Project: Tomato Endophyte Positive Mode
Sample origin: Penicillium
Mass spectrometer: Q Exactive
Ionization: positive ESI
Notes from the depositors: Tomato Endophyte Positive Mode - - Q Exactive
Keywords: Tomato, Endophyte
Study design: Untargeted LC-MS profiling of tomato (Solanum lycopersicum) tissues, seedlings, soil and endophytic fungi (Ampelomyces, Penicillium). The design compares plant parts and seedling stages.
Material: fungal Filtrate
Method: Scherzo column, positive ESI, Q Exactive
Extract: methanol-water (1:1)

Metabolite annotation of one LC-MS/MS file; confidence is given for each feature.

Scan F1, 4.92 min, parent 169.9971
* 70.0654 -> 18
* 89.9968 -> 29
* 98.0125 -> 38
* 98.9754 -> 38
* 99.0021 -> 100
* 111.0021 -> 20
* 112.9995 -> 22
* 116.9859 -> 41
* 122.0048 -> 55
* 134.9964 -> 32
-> No annotation.

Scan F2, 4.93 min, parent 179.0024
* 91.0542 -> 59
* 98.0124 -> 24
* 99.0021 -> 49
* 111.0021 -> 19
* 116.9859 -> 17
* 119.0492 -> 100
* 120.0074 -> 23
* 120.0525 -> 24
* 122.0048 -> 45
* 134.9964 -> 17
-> Unknown.

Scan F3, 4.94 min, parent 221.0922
* 107.0491 -> 5 C7H7O+
* 130.0651 -> 32 C9H8N+ (loss of C2H5NO3)
* 132.0443 -> 19 C8H6NO+ (loss of C3H7NO2)
* 157.0764 -> 18 C10H9N2+ (loss of CH2O2 + H2O)
* 158.0601 -> 63 C10H8NO+ (loss of CH5NO2)
* 175.0866 -> 100 C10H11N2O+ (loss of CH2O2)
* 204.0656 -> 3
* 221.0923 -> 23 C11H13N2O3+ precursor
-> Likely formula C11H12N2O3 ([M+H]+, ion C11H13N2O3+). Confidence 0.97.
Chance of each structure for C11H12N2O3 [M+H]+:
  Oxindolylalanine, NC(CC1C(=O)Nc2ccccc21)C(=O)O: 0.59
  O=C(O)C1CC2c3ccccc3NOC2N1: 0.04
  2-(3-amino-2-oxo-3,4-dihydro-1H-quinolin-4-yl)acetic acid, NC1C(=O)Nc2ccccc2C1CC(=O)O: 0.04
  O=C(O)C1CC2(O)c3ccccc3NC2N1: 0.03
  other: 0.30

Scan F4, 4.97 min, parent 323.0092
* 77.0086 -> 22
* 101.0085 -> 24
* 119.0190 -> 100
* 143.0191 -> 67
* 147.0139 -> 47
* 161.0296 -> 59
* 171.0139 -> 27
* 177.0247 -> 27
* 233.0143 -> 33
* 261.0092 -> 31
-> Not annotated.

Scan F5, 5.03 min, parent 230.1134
* 70.0655 -> 100 C4H8N+
* 113.0710 -> 69 C5H9N2O+
* 139.0866 -> 26 C7H11N2O+ (loss of C2H5NO3)
* 141.0659 -> 25 C6H9N2O2+ (loss of C3H7NO2)
* 150.9915 -> 57
* 162.9914 -> 21
* 167.0816 -> 18 C8H11N2O2+ (loss of CH5NO2)
* 169.0020 -> 19
* 187.1078 -> 39 C8H15N2O3+ (loss of HNCO)
* 224.9920 -> 24
-> Likely formula C9H15N3O4 ([M+H]+, ion C9H16N3O4+). Confidence 0.99.
Chance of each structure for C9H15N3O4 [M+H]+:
  CC(NC(=O)C1CCCN1C(N)=O)C(=O)O (in silico): 0.18
  other: 0.82

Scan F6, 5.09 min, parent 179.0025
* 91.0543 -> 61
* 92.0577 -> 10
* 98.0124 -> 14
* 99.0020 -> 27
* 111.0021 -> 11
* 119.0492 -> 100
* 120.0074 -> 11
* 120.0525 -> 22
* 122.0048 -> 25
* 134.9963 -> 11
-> Not annotated.

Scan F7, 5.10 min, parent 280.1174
* 91.0542 -> 39 C7H7+
* 120.0808 -> 54 C8H10N+
* 130.0651 -> 28 C9H8N+
* 131.0580 -> 25
* 132.0807 -> 37 C9H10N+
* 156.0809 -> 28 C11H10N+
* 177.9559 -> 51
* 234.1125 -> 100 C13H16NO3+ (loss of CH2O2)
* 262.1071 -> 90 C14H16NO4+ (loss of H2O)
* 280.1187 -> 39 C14H18NO5+ precursor
-> Ion formula C14H18NO5+; adduct and structure open. Likely class: Carboxylic acids and derivatives. Confidence 0.99.

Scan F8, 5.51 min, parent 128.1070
* 72.0447 -> 15 C3H6NO+ (loss of C4H8)
* 82.0653 -> 74 C5H8N+ (loss of C2H6O)
* 86.0965 -> 100 C5H12N+ (loss of C2H2O)
* 100.0244 -> 13
* 100.0757 -> 14 C5H10NO+ (loss of C2H4)
* 105.0033 -> 18
* 110.0317 -> 7
* 110.0601 -> 19
* 118.0350 -> 6
* 128.1070 -> 69 C7H14NO+ precursor
-> Ion formula C7H14NO+; adduct and structure open. Confidence 0.99.
